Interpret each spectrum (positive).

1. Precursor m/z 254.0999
(172.0969, 100)(C8H14NO3+ (C2H3NaO2 lost)) (254.0980, 34)(C10H17NNaO5+ (precursor)) (194.0796, 13)(C8H13NNaO3+ (C2H4O2 lost))
(173.0999, 10) (186.1078, 5)
ID: Likely formula C10H17NO5 ([M+Na]+, ion C10H17NNaO5+). Likely class: Carboxylic acids and derivatives. Observed at 611 s.
Ranked candidates for C10H17NO5 [M+Na]+: 2-[acetyl(2-acetyloxyethyl)amino]ethyl acetate, CC(=O)OCCN(CCOC(C)=O)C(C)=O: 42%; (2-acetamido-3-acetyloxybutyl) acetate, CC(=O)NC(COC(C)=O)C(C)OC(C)=O: 4%; CC(=O)OCC(COC(C)=O)N(C)C(C)=O (in silico): 3%; other: 51%

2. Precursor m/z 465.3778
(283.1755, 100)(C12H27O7+) (133.0843, 21) (177.1120, 20)
(284.1798, 17) (285.1783, 6) (195.1224, 6)(C8H19O5+)
(463.2936, 4) (177.1385, 4)
ID: Likely formula C25H52O7 ([M+H]+, ion C25H53O7+). Likely class: Organooxygen compounds. Observed at 427 s.
Ranked candidates for C25H52O7 [M+H]+: CCCCCCCCCCCCCOCCOCCOCCOCCOCCOCCO: 8%; CCCCCCCCC(CCCC)OCCOCCOCCOCCOCCOCCO: 4%; CCCCCCCC(CCCCC)OCCOCCOCCOCCOCCOCCO: 4%; CCCCCCCCCCCC(C)OCCOCCOCCOCCOCCOCCO (in silico): 3%; other: 81%

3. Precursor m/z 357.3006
(265.2531, 100)(C18H33O+ (C3H8O3 lost)) (339.2902, 84)(C21H39O3+ (H2O lost)) (247.2415, 53)(C18H31+)
(121.1005, 18)(C9H13+) (266.2547, 16) (357.2963, 16)(C21H41O4+ (precursor))
(135.1165, 15)(C10H15+) (107.0852, 14)(C8H11+) (340.2910, 13)
(95.0849, 12)(C7H11+) (165.1650, 12) (149.1332, 10)(C11H17+)
(279.1558, 10) (248.2428, 8) (283.2609, 8)
(109.1014, 8)(C8H13+) (267.2681, 6) (97.1010, 6)(C7H13+)
ID: [M+H]+ of C21H40O4. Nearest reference: MG 18:1; the fit is partial. Belongs to monoacylglycerol. Observed at 380 s.

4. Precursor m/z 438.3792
(239.1496, 100)(C10H23O6+) (133.0859, 16) (240.1527, 11)
(421.3542, 10)(C23H49O6+ (NH3 lost)) (177.1109, 6) (241.1543, 5)
(438.3770, 4)(C23H52NO6+ (precursor)) (422.3563, 2)
ID: Likely formula C23H48O6 ([M+NH4]+, ion C23H52NO6+). Likely class: Organooxygen compounds. Observed at 430 s.
Ranked candidates for C23H48O6 [M+NH4]+: 2-[2-[2-[2-(2-tridecoxyethoxy)ethoxy]ethoxy]ethoxy]ethanol, CCCCCCCCCCCCCOCCOCCOCCOCCOCCO: 16%; CCCCCCCCCCCC(C)OCCOCCOCCOCCOCCO (in silico): 12%; other: 72%

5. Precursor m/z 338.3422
(338.3422, 100)(C22H44NO+ (precursor)) (321.3144, 38)(C22H41O+ (NH3 lost)) (303.3028, 19)(C22H39+ (H2O + NH3 lost))
(109.1030, 10) (123.1140, 10) (111.0814, 10)(C7H11O+)
(240.2357, 10) (151.1520, 10) (237.2223, 9)(C16H29O+)
(323.3201, 9) (322.3217, 8) (304.3048, 8)
(266.1215, 6) (128.1095, 6) (111.1174, 6)(C8H15+)
(184.1710, 5) (213.2068, 5) (95.0872, 5)
ID: Ion formula C22H44NO+; adduct and structure open. Observed at 626 s.

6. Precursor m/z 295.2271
(277.2169, 100)(C18H29O2+ (H2O lost)) (151.1118, 40)(C10H15O+) (179.1434, 24)(C12H19O+)
(278.2200, 22) (163.1120, 21)(C11H15O+) (241.1944, 19)(C18H25+ (3 H2O lost))
(161.1334, 18)(C12H17+) (295.2235, 15)(C18H31O3+ (precursor)) (171.1189, 15)
(259.2069, 14)(C18H27O+ (2 H2O lost)) (153.1263, 13)(C10H17O+) (135.1161, 12)(C10H15+)
(147.1160, 12)(C11H15+) (107.0860, 10)(C8H11+) (165.1226, 10)
(164.1146, 10) (105.0692, 9)(C8H9+) (173.1297, 9)
ID: Ion formula C18H31O3+; adduct and structure open. Observed at 351 s.

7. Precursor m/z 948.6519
(412.2852, 100)(C26H38NO3+) (430.2957, 60)(C26H40NO4+) (466.3176, 59)(C26H44NO6+)
(413.2865, 40) (488.2959, 34) (931.6235, 28)(C52H87N2O12+ (NH3 lost))
(483.3415, 25)(C26H47N2O6+) (932.6255, 22)(C51H86N3O12+ (CH4 lost)) (337.2478, 22)(C19H33N2O3+)
(431.3006, 15) (484.3470, 15)(C23H50NO9+) (448.3047, 14)(C26H42NO5+)
(948.6594, 10)(C52H90N3O12+ (precursor)) (933.6254, 10) (338.2545, 9)(C16H36NO6+)
(414.2879, 8) (225.1652, 8)(C17H21+) (467.3192, 7)
ID: Ion formula C52H90N3O12+; adduct and structure open. This ion alone may not settle the call. Observed at 183 s.

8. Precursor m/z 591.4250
(411.3618, 100)(C29H47O+) (412.3665, 31) (429.3715, 11)(C29H49O2+)
(413.3715, 7) (589.4344, 7) (591.4238, 6)(C35H59O7+ (precursor))
(588.4414, 5) (177.1635, 5)(C13H21+) (393.3608, 5)
(535.2430, 4) (435.2129, 4) (430.3714, 3)
(275.2710, 3) (175.1468, 3)
ID: Likely formula C35H58O7 ([M+H]+, ion C35H59O7+). Observed at 465 s.
Ranked candidates for C35H58O7 [M+H]+: CCC(CCC(C)C1CCC2C3C(=O)C=C4CC(OC5OC(CO)C(O)C(O)C5O)CCC4(C)C3CCC12C)C(C)C: 47%; other: 53%

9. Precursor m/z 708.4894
(708.4892, 100)(C36H70NO12+ (precursor)) (233.1895, 19)(C16H25O+) (691.4589, 18)(C36H67O12+ (NH3 lost))
(277.2165, 18)(C18H29O2+) (133.0863, 12)(C6H13O3+) (147.0803, 10)(C10H11O+)
(121.0643, 6)(C8H9O+) (692.4680, 5) (234.1897, 5)
(177.1223, 5) (693.4677, 5) (165.0933, 4)
(149.0624, 4) (149.0952, 3)(C10H13O+) (259.2021, 3)
(579.3422, 3) (135.1205, 3) (335.1851, 3)(C19H27O5+)
ID: Ion formula C36H70NO12+; adduct and structure open. Observed at 322 s.

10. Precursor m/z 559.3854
(559.3831, 100)(C30H55O9+ (precursor)) (277.2166, 55)(C18H29O2+) (447.2590, 42)(C22H39O9+)
(177.1120, 42)(C8H17O4+) (133.0862, 38)(C6H13O3+) (233.1910, 29)(C16H25O+)
(321.2435, 26)(C20H33O3+) (121.0659, 14) (278.2201, 14)
(221.1382, 13)(C10H21O5+) (165.0918, 12)(C10H13O2+) (359.2061, 10)(C18H31O7+)
(303.2315, 9)(C20H31O2+) (448.2617, 9) (147.0815, 9)
(149.0948, 9) (309.1915, 9)(C14H29O7+) (234.1917, 8)
ID: Likely formula C30H54O9 ([M+H]+, ion C30H55O9+). Observed at 327 s.
Ranked candidates for C30H54O9 [M+H]+: Anapoe-X-114, CC(C)(C)CC(C)(C)c1ccc(OCCOCCOCCOCCOCCOCCOCCOCCO)cc1: 46%; other: 54%

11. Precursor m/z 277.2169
(277.2164, 100)(C18H29O2+ (precursor)) (135.1172, 37)(C10H15+) (149.1322, 25)(C11H17+)
(107.0854, 18)(C8H11+) (121.1019, 16)(C9H13+) (119.0849, 14)(C9H11+)
(133.1014, 13)(C10H13+) (235.1698, 11)(C15H23O2+ (C3H6 lost)) (91.0550, 10)(C7H7+)
(93.0700, 10)(C7H9+) (105.0696, 8)(C8H9+) (221.1530, 8)(C14H21O2+ (C4H8 lost))
(147.1169, 8)(C11H15+) (259.2059, 8)(C18H27O+ (H2O lost)) (185.1328, 7)
(161.1333, 7)(C12H17+) (213.1634, 6)(C16H21+ (C2H8O2 lost)) (122.1058, 6)
ID: Ion formula C18H29O2+; adduct and structure open. Observed at 280 s.

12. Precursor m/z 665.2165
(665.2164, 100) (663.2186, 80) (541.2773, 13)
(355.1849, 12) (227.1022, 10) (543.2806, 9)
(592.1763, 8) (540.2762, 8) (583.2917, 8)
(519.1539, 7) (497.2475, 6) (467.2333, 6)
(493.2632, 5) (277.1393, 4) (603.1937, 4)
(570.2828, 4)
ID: Unknown. Observed at 294 s.

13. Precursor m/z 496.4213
(283.1759, 100)(C12H27O7+) (133.0867, 17) (284.1789, 16)
(177.1117, 11) (496.4202, 11)(C26H58NO7+ (precursor)) (479.3934, 6)(C26H55O7+ (NH3 lost))
(285.1774, 4) (195.1242, 4) (239.1517, 2)
ID: Likely formula C26H54O7 ([M+NH4]+, ion C26H58NO7+). Observed at 466 s.
Ranked candidates for C26H54O7 [M+NH4]+: 3,6,9,12,15,18-Hexaoxadotriacontan-1-ol, CCCCCCCCCCCCCCOCCOCCOCCOCCOCCOCCO: 28%; CCCCCCCCCCCCC(C)OCCOCCOCCOCCOCCOCCO (in silico): 5%; other: 67%

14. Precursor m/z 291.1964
(291.1954, 100)(C18H27O3+ (precursor)) (273.1852, 16)(C18H25O2+ (H2O lost)) (105.0707, 9)(C8H9+)
(261.1364, 6) (119.0864, 5)(C9H11+) (252.1295, 5)
(121.0623, 4) (107.0490, 4)(C7H7O+) (133.0653, 4)(C9H9O+)
(157.1001, 4)(C12H13+) (131.0037, 4) (171.1025, 4)(C9H15O3+)
(223.1357, 4) (149.0945, 3) (131.0867, 3)
(162.1055, 3) (147.0800, 3)(C10H11O+) (177.1283, 3)(C12H17O+)
ID: Ion formula C18H27O3+; adduct and structure open. Observed at 256 s.

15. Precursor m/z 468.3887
(283.1759, 100)(C12H27O7+) (468.3832, 20) (133.0856, 17)
(284.1794, 15) (451.3630, 14)(C24H51O7+ (NH3 lost)) (177.1135, 8)
(285.1776, 5)
ID: Likely formula C24H50O7 ([M+NH4]+, ion C24H54NO7+). Likely class: Organooxygen compounds. Observed at 386 s.
Ranked candidates for C24H50O7 [M+NH4]+: Hexaethylene glycol monododecyl ether, CCCCCCCCCCCCOCCOCCOCCOCCOCCOCCO: 30%; CCCCCCCCCCC(C)OCCOCCOCCOCCOCCOCCO (in silico): 7%; CC(C)CC(C)CC(CC(C)C)OCCOCCOCCOCCOCCOCCO: 7%; other: 56%

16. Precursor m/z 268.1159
(186.1125, 100)(C9H16NO3+ (C2H3NaO2 lost)) (172.0969, 40)(C8H14NO3+ (C3H5NaO2 lost)) (268.1174, 38)(C11H19NNaO5+ (precursor))
(101.0599, 31)(C5H9O2+) (187.1177, 10) (173.0968, 6)
ID: Likely formula C11H19NO5 ([M+Na]+, ion C11H19NNaO5+). Likely class: Carboxylic acids and derivatives. Observed at 714 s.
Ranked candidates for C11H19NO5 [M+Na]+: CCC(=O)OCCN(CCOC(C)=O)C(C)=O (in silico): 11%; 2-[formyl(2-propanoyloxyethyl)amino]ethyl propanoate, CCC(=O)OCCN(C=O)CCOC(=O)CC: 9%; other: 80%

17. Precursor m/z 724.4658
(149.0606, 100)(C9H9O2+) (724.4646, 49)(C39H66NO11+ (precursor)) (150.0634, 10)
(233.1904, 10)(C16H25O+) (105.0336, 9)(C7H5O+) (277.2172, 6)(C18H29O2+)
(147.0797, 4) (121.0650, 3) (165.0936, 2)
ID: Likely formula C39H62O11 ([M+NH4]+, ion C39H66NO11+). Likely class: Benzene and substituted derivatives. Observed at 472 s.
Ranked candidates for C39H62O11 [M+NH4]+: CCCCCCCCc1ccc(OCCOCCOCCOCCOCCOCCOCCOCCOCCOC(=O)c2ccccc2)cc1: 43%; CC(C)(C)CC(C)(C)c1ccc(OCCOCCOCCOCCOCCOCCOCCOCCOCCOC(=O)c2ccccc2)cc1 (in silico): 8%; other: 49%

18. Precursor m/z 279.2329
(279.2326, 100)(C18H31O2+ (precursor)) (109.1009, 25)(C8H13+) (95.0851, 24)(C7H11+)
(123.1168, 19)(C9H15+) (137.1333, 13)(C10H17+) (223.1720, 12)
(261.2210, 11)(C18H29O+ (H2O lost)) (195.1389, 7)(C12H19O2+ (C6H12 lost)) (161.1297, 7)
(147.1175, 7)(C11H15+) (179.1425, 7)(C12H19O+) (135.1169, 6)(C10H15+)
(107.0858, 6)(C8H11+) (243.2106, 6)(C18H27+ (2 H2O lost)) (173.1328, 6)
(149.0219, 5) (131.0846, 5)(C10H11+) (121.1007, 5)(C9H13+)
ID: Ion formula C18H31O2+; adduct and structure open. Observed at 447 s.

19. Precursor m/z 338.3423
(338.3417, 100)(C22H44NO+ (precursor)) (321.3152, 17)(C22H41O+ (NH3 lost)) (303.3045, 10)(C22H39+ (H2O + NH3 lost))
(322.3186, 4) (135.1169, 4)(C10H15+) (121.1015, 4)(C9H13+)
(226.2176, 4)(C14H28NO+) (149.1335, 3)(C11H17+) (114.0915, 3)(C6H12NO+)
(240.2333, 3)(C15H30NO+ (C7H14 lost)) (198.1860, 3)(C12H24NO+) (111.1158, 3)(C8H15+)
(142.1218, 3)(C8H16NO+) (163.1463, 3) (304.3083, 3)
(111.0818, 2) (268.2630, 2)(C17H34NO+ (C5H10 lost)) (212.1999, 2)(C13H26NO+)
ID: Likely formula C22H43NO ([M+H]+, ion C22H44NO+). Observed at 602 s.

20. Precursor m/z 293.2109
(275.2005, 100)(C18H27O2+ (H2O lost)) (293.2098, 38)(C18H29O3+ (precursor)) (121.1004, 28)(C9H13+)
(107.0851, 27)(C8H11+) (119.0860, 25)(C9H11+) (277.1809, 21)(C17H25O3+ (CH4 lost))
(105.0701, 20)(C8H9+) (147.1157, 20)(C11H15+) (291.1924, 19)
(257.1881, 17)(C18H25O+ (2 H2O lost)) (161.1354, 16) (131.0856, 16)(C10H11+)
(203.1436, 16)(C14H19O+ (C4H10O2 lost)) (235.1706, 15)(C15H23O2+ (C3H6O lost)) (165.1284, 15)(C11H17O+)
(137.0591, 15)(C8H9O2+) (159.1191, 14) (209.1562, 14)
ID: Ion formula C18H29O3+; adduct and structure open. Observed at 297 s.

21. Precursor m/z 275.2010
(275.2023, 100)(C18H27O2+ (precursor)) (135.1160, 62)(C10H15+) (105.0699, 45)(C8H9+)
(133.0995, 40) (121.1016, 34)(C9H13+) (147.1176, 29)(C11H15+)
(93.0696, 21)(C7H9+) (149.1316, 20)(C11H17+) (159.1155, 18)
(131.0870, 17) (119.0851, 17)(C9H11+) (257.1892, 17)(C18H25O+ (H2O lost))
(91.0536, 16)(C7H7+) (107.0861, 16)(C8H11+) (135.0801, 16)(C9H11O+)
(137.0592, 16)(C8H9O2+) (213.1635, 15)(C16H21+ (C2H6O2 lost)) (109.1007, 14)(C8H13+)
ID: Ion formula C18H27O2+; adduct and structure open. Co-elutes with scan 20, which gives this ion as a fragment: possibly formed in the source. Observed at 298 s.

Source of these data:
Organism or sample type: Cyanobacteria
Mass spectrometer: maXis
Data set: Cyanobacteria Plate 32 33 34
